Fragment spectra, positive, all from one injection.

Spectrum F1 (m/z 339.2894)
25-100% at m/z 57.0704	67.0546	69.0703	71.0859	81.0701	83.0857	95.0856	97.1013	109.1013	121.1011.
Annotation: Ion C21H39O3+, likely [M+H-H2O]+ of C21H40O4; structure open. Confidence 0.95. Retention time: 7.6 min.
Peak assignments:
- 57.0704 = C4H9+
- 67.0546 = C5H7+
- 69.0703 = C5H9+
- 71.0859 = C5H11+
- 81.0701 = C6H9+
- 83.0857 = C6H11+
- 95.0856 = C7H11+
- 97.1013 = C7H13+
- 109.1013 = C8H13+
- 121.1011 = C9H13+

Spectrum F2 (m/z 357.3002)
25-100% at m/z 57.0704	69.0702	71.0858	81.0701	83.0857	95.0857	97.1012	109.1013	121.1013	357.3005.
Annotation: Lipid MG 18:1 (C21H40O4, [M+H]+); chains and positions are not fixed. Confidence 0.96. Retention time: 7.6 min.
Peak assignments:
- 57.0704 = C4H9+
- 69.0702 = C5H9+
- 71.0858 = C5H11+
- 81.0701 = C6H9+
- 83.0857 = C6H11+
- 95.0857 = C7H11+
- 97.1012 = C7H13+
- 109.1013 = C8H13+
- 121.1013 = C9H13+
- 357.3005 = C21H41O4+ precursor

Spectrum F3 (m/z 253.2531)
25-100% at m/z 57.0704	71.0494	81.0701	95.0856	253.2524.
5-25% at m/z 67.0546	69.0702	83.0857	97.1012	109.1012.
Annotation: Composition C17H33O+; not identified further. Confidence 1.00. Retention time: 7.6 min.
Peak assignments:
- 57.0704 = C4H9+
- 67.0546 = C5H7+
- 69.0702 = C5H9+
- 71.0494 = C4H7O+
- 81.0701 = C6H9+
- 83.0857 = C6H11+
- 95.0856 = C7H11+
- 97.1012 = C7H13+
- 109.1012 = C8H13+
- 253.2524 = C17H33O+ precursor

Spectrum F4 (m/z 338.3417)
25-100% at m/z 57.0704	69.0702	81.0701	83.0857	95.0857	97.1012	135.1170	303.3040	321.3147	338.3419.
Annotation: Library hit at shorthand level: FA 22:1 amide | C22H43NO | [M+H]+. Retention time: 7.6 min.
Peak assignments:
- 57.0704 = C4H9+
- 69.0702 = C5H9+
- 81.0701 = C6H9+
- 83.0857 = C6H11+
- 95.0857 = C7H11+
- 97.1012 = C7H13+
- 135.1170 = C10H15+
- 303.3040 = C22H39+ (H2O + NH3 lost)
- 321.3147 = C22H41O+ (NH3 lost)
- 338.3419 = C22H44NO+ precursor

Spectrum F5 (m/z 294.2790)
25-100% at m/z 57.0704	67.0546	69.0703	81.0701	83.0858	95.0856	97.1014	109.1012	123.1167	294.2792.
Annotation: Best ion formula, uncertain: C19H36NO+. This ion alone may not settle the call. Confidence 0.81. Retention time: 7.7 min.
Peak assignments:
- 57.0704 = C4H9+
- 67.0546 = C5H7+
- 69.0703 = C5H9+
- 81.0701 = C6H9+
- 83.0858 = C6H11+
- 95.0856 = C7H11+
- 97.1014 = C7H13+
- 109.1012 = C8H13+
- 123.1167 = C9H15+
- 294.2792 = C19H36NO+ precursor

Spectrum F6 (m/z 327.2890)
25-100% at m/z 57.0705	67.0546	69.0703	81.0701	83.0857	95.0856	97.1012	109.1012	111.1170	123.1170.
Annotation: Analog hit: MG 18:1 | [M+H-H2O]+ | delta -12.0000 | -C. That gives C20H39O3+. The link is tentative. Retention time: 7.7 min.
Peak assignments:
- 57.0705 = C4H9+
- 67.0546 = C5H7+
- 69.0703 = C5H9+
- 81.0701 = C6H9+
- 83.0857 = C6H11+
- 95.0856 = C7H11+
- 97.1012 = C7H13+
- 109.1012 = C8H13+
- 111.1170 = C8H15+
- 123.1170 = C9H15+

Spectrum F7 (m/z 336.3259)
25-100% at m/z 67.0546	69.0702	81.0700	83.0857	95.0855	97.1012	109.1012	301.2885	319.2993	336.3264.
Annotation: Composition C22H42NO+; not identified further. Confidence 0.99. Retention time: 7.7 min.
Peak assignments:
- 67.0546 = C5H7+
- 69.0702 = C5H9+
- 81.0700 = C6H9+
- 83.0857 = C6H11+
- 95.0855 = C7H11+
- 97.1012 = C7H13+
- 109.1012 = C8H13+
- 301.2885 = C22H37+ (H2O + NH3 lost)
- 319.2993 = C22H39O+ (NH3 lost)
- 336.3264 = C22H42NO+ precursor

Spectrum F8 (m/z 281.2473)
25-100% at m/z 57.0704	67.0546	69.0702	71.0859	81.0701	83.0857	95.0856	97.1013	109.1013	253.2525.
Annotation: Composition C18H33O2+; not identified further. Confidence 1.00. Retention time: 7.7 min.
Peak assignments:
- 57.0704 = C4H9+
- 67.0546 = C5H7+
- 69.0702 = C5H9+
- 71.0859 = C5H11+
- 81.0701 = C6H9+
- 83.0857 = C6H11+
- 95.0856 = C7H11+
- 97.1013 = C7H13+
- 109.1013 = C8H13+
- 253.2525 = C17H33O+ (CO lost)

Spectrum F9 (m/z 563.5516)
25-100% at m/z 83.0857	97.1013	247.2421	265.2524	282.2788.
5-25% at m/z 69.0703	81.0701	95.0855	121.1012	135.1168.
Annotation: Composition C36H71N2O2+; not identified further. Confidence 1.00. Retention time: 7.8 min.
Peak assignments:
- 69.0703 = C5H9+
- 81.0701 = C6H9+
- 83.0857 = C6H11+
- 95.0855 = C7H11+
- 97.1013 = C7H13+
- 121.1012 = C9H13+
- 135.1168 = C10H15+
- 247.2421 = C18H31+
- 265.2524 = C18H33O+
- 282.2788 = C18H36NO+

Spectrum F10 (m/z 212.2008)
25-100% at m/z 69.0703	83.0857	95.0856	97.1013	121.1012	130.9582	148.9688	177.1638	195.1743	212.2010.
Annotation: Composition C13H26NO+; not identified further. Confidence 1.00. Retention time: 7.8 min.
Peak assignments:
- 69.0703 = C5H9+
- 83.0857 = C6H11+
- 95.0856 = C7H11+
- 97.1013 = C7H13+
- 177.1638 = C13H21+ (H2O + NH3 lost)
- 195.1743 = C13H23O+ (NH3 lost)
- 212.2010 = C13H26NO+ precursor

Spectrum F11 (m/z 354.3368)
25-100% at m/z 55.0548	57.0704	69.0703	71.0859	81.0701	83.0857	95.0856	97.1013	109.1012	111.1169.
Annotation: Level 3: related to FA 22:1 amide, with +O (+15.9949 Da). Ion C22H44NO2+, neutral C22H43NO2. Probably an extra oxygen (hydroxylated or oxidized form); the site is not known. The link is tentative. Retention time: 7.9 min.
Peak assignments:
- 55.0548 = C4H7+
- 57.0704 = C4H9+
- 69.0703 = C5H9+
- 71.0859 = C5H11+
- 81.0701 = C6H9+
- 83.0857 = C6H11+
- 95.0856 = C7H11+
- 97.1013 = C7H13+
- 109.1012 = C8H13+
- 111.1169 = C8H15+

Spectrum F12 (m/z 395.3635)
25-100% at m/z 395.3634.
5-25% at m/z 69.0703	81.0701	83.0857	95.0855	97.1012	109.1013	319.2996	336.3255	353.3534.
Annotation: Best ion formula, uncertain: C24H47N2O2+. Confidence 0.78. Retention time: 7.9 min.
Peak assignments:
- 69.0703 = C5H9+
- 81.0701 = C6H9+
- 83.0857 = C6H11+
- 95.0855 = C7H11+
- 97.1012 = C7H13+
- 109.1013 = C8H13+
- 319.2996 = C22H39O+ (C2H8N2O lost)
- 336.3255 = C22H42NO+ (C2H5NO lost)
- 353.3534 = C22H45N2O+ (C2H2O lost)
- 395.3634 = C24H47N2O2+ precursor

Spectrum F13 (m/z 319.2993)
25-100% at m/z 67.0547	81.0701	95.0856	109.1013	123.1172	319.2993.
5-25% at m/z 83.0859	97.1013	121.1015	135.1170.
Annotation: Composition C22H39O+; not identified further. Confidence 1.00. Retention time: 7.9 min.
Peak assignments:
- 67.0547 = C5H7+
- 81.0701 = C6H9+
- 83.0859 = C6H11+
- 95.0856 = C7H11+
- 97.1013 = C7H13+
- 109.1013 = C8H13+
- 121.1015 = C9H13+
- 123.1172 = C9H15+
- 135.1170 = C10H15+
- 319.2993 = C22H39O+ precursor

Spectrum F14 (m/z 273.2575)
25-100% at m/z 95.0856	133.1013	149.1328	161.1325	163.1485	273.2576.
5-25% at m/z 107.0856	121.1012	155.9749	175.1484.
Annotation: Formula only (level 4): ion C20H33+; adduct uncertain. Retention time: 8.0 min.
Peak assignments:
- 95.0856 = C7H11+
- 107.0856 = C8H11+
- 121.1012 = C9H13+
- 133.1013 = C10H13+
- 149.1328 = C11H17+
- 161.1325 = C12H17+
- 163.1485 = C12H19+
- 175.1484 = C13H19+ (C7H14 lost)
- 273.2576 = C20H33+ precursor

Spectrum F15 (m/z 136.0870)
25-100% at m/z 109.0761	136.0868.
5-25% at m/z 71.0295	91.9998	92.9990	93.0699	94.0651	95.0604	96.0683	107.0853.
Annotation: Composition C7H10N3+; not identified further. Confidence 1.00. Retention time: 8.0 min.
Peak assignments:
- 94.0651 = C6H8N+ (CH2N2 lost)
- 95.0604 = C5H7N2+ (C2H3N lost)
- 109.0761 = C6H9N2+ (HCN lost)
- 136.0868 = C7H10N3+ precursor

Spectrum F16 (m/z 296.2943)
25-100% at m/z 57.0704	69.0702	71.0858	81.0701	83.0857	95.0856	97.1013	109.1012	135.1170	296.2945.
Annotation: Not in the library, but it fragments like FA 22:1 amide offset by -42.0470 = -C3H6. Formula C19H37NO, [M+H]+. Likely change: C3H6 fewer (shorter chain). Retention time: 8.1 min.
Peak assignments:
- 57.0704 = C4H9+
- 69.0702 = C5H9+
- 71.0858 = C5H11+
- 81.0701 = C6H9+
- 83.0857 = C6H11+
- 95.0856 = C7H11+
- 97.1013 = C7H13+
- 109.1012 = C8H13+
- 135.1170 = C10H15+
- 296.2945 = C19H38NO+ precursor

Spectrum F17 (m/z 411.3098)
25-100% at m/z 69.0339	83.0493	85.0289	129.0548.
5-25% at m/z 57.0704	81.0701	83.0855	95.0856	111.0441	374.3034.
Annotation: Best ion formula, uncertain: C24H43O5+. Confidence 0.90. Retention time: 8.1 min.
Peak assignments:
- 57.0704 = C4H9+
- 69.0339 = C4H5O+
- 81.0701 = C6H9+
- 83.0493 = C5H7O+
- 83.0855 = C6H11+
- 85.0289 = C4H5O2+
- 95.0856 = C7H11+
- 111.0441 = C6H7O2+
- 129.0548 = C6H9O3+
Candidates, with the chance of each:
- Sorbitan monooleate, CCCCCCCCC=CCCCCCCCC(=O)OCC(O)C1OCC(O)C1O as [M+H-H2O]+ (23%)
- CCCCCCCCC=CCCCCCCCC(=O)OC1COC2C(O)COC12 as [M+H]+ (14%)
- none of these (63%)

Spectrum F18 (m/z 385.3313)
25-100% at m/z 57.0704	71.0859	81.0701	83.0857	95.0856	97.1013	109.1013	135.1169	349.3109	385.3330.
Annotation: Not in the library, but it fragments like FA 22:1 offset by +46.0055 = +CH2O2. So [M+H]+ of C23H44O4. The link is tentative. Retention time: 8.2 min.
Peak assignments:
- 57.0704 = C4H9+
- 71.0859 = C5H11+
- 81.0701 = C6H9+
- 83.0857 = C6H11+
- 95.0856 = C7H11+
- 97.1013 = C7H13+
- 109.1013 = C8H13+
- 135.1169 = C10H15+
- 349.3109 = C23H41O2+ (2 H2O lost)
- 385.3330 = C23H45O4+ precursor

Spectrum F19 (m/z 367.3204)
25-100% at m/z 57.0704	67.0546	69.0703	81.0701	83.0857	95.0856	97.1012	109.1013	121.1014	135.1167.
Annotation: Lipid MG 20:1 (C23H44O4, [M+H-H2O]+); chains and positions are not fixed. Confidence 0.91. Retention time: 8.2 min.
Peak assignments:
- 57.0704 = C4H9+
- 67.0546 = C5H7+
- 69.0703 = C5H9+
- 81.0701 = C6H9+
- 83.0857 = C6H11+
- 95.0856 = C7H11+
- 97.1012 = C7H13+
- 109.1013 = C8H13+
- 121.1014 = C9H13+
- 135.1167 = C10H15+

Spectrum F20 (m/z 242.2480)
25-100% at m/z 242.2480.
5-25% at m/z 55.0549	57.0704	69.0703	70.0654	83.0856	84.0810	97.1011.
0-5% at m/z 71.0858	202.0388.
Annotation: Composition C15H32NO+; not identified further. Confidence 1.00. Retention time: 8.3 min.
Peak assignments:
- 55.0549 = C4H7+
- 57.0704 = C4H9+
- 69.0703 = C5H9+
- 70.0654 = C4H8N+
- 71.0858 = C5H11+
- 83.0856 = C6H11+
- 84.0810 = C5H10N+
- 97.1011 = C7H13+
- 242.2480 = C15H32NO+ precursor

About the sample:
Source: Mus musculus
Instrument: Q Exactive
Run details: strain: C57BL/6N; material: serum; health: healthy; treatment: control (no sleep deprivation); method: C18 reverse phase, positive mode, Q Exactive; extract: methanol-water (4:1)
Title: ONR Primary - plasma
Keywords: sleep, GNPS, plasma, metabolomics
Accession: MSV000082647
